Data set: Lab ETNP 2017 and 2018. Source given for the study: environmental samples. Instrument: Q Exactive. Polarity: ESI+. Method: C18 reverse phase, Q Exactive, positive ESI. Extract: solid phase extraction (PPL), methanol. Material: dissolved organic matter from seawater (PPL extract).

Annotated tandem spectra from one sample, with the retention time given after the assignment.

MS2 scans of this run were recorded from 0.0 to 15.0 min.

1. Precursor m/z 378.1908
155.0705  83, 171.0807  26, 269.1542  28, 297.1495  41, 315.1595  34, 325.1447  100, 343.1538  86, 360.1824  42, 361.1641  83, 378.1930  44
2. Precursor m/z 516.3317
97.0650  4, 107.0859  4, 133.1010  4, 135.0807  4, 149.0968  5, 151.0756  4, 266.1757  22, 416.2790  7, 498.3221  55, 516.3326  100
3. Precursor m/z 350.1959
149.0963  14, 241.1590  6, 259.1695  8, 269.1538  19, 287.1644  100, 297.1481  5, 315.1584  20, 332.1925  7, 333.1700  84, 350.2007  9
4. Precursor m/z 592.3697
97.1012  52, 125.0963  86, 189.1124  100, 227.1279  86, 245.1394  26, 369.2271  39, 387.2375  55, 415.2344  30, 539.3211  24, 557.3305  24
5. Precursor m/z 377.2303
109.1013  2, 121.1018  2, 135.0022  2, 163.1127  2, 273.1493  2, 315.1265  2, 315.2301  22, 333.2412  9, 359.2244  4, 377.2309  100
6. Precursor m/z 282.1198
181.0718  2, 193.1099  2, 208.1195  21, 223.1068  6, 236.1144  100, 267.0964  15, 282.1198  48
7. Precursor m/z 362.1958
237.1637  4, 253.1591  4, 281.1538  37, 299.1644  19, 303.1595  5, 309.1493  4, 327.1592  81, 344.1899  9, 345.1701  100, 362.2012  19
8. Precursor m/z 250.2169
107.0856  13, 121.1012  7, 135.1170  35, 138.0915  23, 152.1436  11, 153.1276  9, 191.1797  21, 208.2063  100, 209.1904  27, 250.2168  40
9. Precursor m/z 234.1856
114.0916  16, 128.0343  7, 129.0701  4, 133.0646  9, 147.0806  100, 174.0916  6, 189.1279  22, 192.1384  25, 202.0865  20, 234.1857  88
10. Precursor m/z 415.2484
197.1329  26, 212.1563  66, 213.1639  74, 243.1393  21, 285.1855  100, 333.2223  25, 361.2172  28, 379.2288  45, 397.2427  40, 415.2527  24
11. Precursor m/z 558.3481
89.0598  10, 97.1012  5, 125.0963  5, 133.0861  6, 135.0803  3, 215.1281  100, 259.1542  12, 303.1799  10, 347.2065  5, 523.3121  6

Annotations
1 (378.1908): Composition C20H28NO6+; not identified further. RT = 6.7 min.
Peak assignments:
  155.0705 C8H11O3+
  171.0807 C12H11O+
  269.1542 C18H21O2+
  297.1495 C19H21O3+ (loss of CH7NO3)
  315.1595 C19H23O4+ (loss of CH5NO2)
  325.1447 C20H21O4+ (loss of 2 H2O + NH3)
  343.1538 C20H23O5+ (loss of H2O + NH3)
  361.1641 C20H25O6+ (loss of NH3)
  378.1930 C20H28NO6+ (precursor)
2 (516.3317): Composition C30H46NO6+; not identified further. RT = 7.7 min.
Peak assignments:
  97.0650 C6H9O+
  107.0859 C8H11+
  133.1010 C10H13+
  135.0807 C9H11O+
  149.0968 C10H13O+
  151.0756 C9H11O2+
  266.1757 C15H24NO3+
  416.2790 C25H38NO4+
  498.3221 C30H44NO5+ (loss of H2O)
  516.3326 C30H46NO6+ (precursor)
3 (350.1959): Level 3: related to the [M+NH4]+ ion of a known compound, CC1=CC(=O)CC2C1CCC(C)C21COC(c2ccoc2)C1=O, with +H2O (+18.0106 Da). 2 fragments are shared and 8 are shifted. That gives C19H28NO5+. Treat the relationship as a lead only. RT = 7.9 min.
Peak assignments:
  241.1590 C17H21O+
  259.1695 C17H23O2+ (loss of C2H5NO3)
  269.1538 C18H21O2+ (loss of CH7NO3)
  287.1644 C18H23O3+ (loss of CH5NO2)
  297.1481 C19H21O3+ (loss of 2 H2O + NH3)
  333.1700 C19H25O5+ (loss of NH3)
  350.2007 C19H28NO5+ (precursor)
4 (592.3697): Likely formula C29H50O11 ([M+NH4]+, ion C29H54NO11+). RT = 9.6 min.
Peak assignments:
  97.1012 C7H13+
  125.0963 C8H13O+
  189.1124 C9H17O4+
  227.1279 C12H19O4+
  245.1394 C12H21O5+
  369.2271 C20H33O6+
  387.2375 C20H35O7+
  415.2344 C21H35O8+
  539.3211 C29H47O9+ (loss of 2 H2O + NH3)
5 (377.2303): Likely formula C20H34O5 ([M+Na]+, ion C20H34NaO5+). RT = 9.9 min.
Peak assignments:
  109.1013 C8H13+
  121.1018 C9H13+
  163.1127 C11H15O+
  315.2301 C19H32NaO2+ (loss of CH2O3)
  333.2412 C19H34NaO3+ (loss of CO2)
  377.2309 C20H34NaO5+ (precursor)
6 (282.1198): Likely formula C11H15N5O4 ([M+H]+, ion C11H16N5O4+). RT = 7.0 min.
Peak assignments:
  208.1195 C9H14N5O+ (loss of C2H2O3)
  236.1144 C10H14N5O2+ (loss of CH2O2)
  267.0964 C10H13N5O4+•
  282.1198 C11H16N5O4+ (precursor)
7 (362.1958): Likely formula C20H24O5 ([M+NH4]+, ion C20H28NO5+). RT = 7.6 min.
Peak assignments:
  237.1637 C18H21+
  253.1591 C18H21O+
  281.1538 C19H21O2+ (loss of CH7NO3)
  299.1644 C19H23O3+ (loss of CH5NO2)
  303.1595 C18H23O4+ (loss of C2H5NO)
  309.1493 C20H21O3+ (loss of 2 H2O + NH3)
  327.1592 C20H23O4+ (loss of H2O + NH3)
  345.1701 C20H25O5+ (loss of NH3)
8 (250.2169): Composition C16H28NO+; not identified further. RT = 9.5 min.
Peak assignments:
  107.0856 C8H11+
  121.1012 C9H13+
  135.1170 C10H15+
  138.0915 C8H12NO+
  152.1436 C10H18N+ (loss of C6H10O)
  153.1276 C10H17O+ (loss of C6H11N)
  191.1797 C14H23+ (loss of C2H5NO)
  208.2063 C14H26N+ (loss of C2H2O)
  209.1904 C14H25O+ (loss of C2H3N)
  250.2168 C16H28NO+ (precursor)
9 (234.1856): Likely formula C15H23NO ([M+H]+, ion C15H24NO+). RT = 9.6 min.
Peak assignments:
  114.0916 C6H12NO+
  133.0646 C9H9O+
  147.0806 C10H11O+ (loss of C5H13N)
  189.1279 C13H17O+ (loss of C2H7N)
  192.1384 C12H18NO+ (loss of C3H6)
  234.1857 C15H24NO+ (precursor)
10 (415.2484): Composition C25H35O5+; not identified further. RT = 8.9 min.
Peak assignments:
  197.1329 C15H17+
  212.1563 C16H20+•
  213.1639 C16H21+
  285.1855 C19H25O2+
  333.2223 C24H29O+ (loss of CH6O4)
  361.2172 C25H29O2+ (loss of 3 H2O)
  415.2527 C25H35O5+ (precursor)
11 (558.3481): Likely formula C25H48O12 ([M+NH4]+, ion C25H52NO12+). RT = 6.7 min.
Peak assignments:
  89.0598 C4H9O2+
  97.1012 C7H13+
  125.0963 C8H13O+
  133.0861 C6H13O3+
  215.1281 C11H19O4+
  259.1542 C13H23O5+
  303.1799 C15H27O6+
  523.3121 C25H47O11+ (loss of H2O + NH3)
Chance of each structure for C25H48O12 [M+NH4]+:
  O=C(O)CCCCCCCC(=O)OCCOCCOCCOCCOCCOCCOCCOCCO (in silico): 13%
  O=C(CCCCCCCC(=O)OCCOCCOCCOCCO)OCCOCCOCCOCCO (in silico): 9%
  something else: 78%
